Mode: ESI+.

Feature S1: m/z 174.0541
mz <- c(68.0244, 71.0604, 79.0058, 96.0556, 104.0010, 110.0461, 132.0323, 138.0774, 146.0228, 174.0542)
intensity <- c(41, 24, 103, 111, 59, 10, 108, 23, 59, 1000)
[M+H]+ of C5H8ClN5; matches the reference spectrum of CCNc1nc(N)nc(Cl)n1. Regioisomers cannot be ruled out by MS2. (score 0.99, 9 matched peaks).
Peak formulas, by exact mass: m/z 71.0604 C3H7N2+ | m/z 96.0556 C4H6N3+ | m/z 132.0323 C4H7ClN3+ | m/z 138.0774 C5H8N5+ | m/z 174.0542 C5H9ClN5+ (precursor)
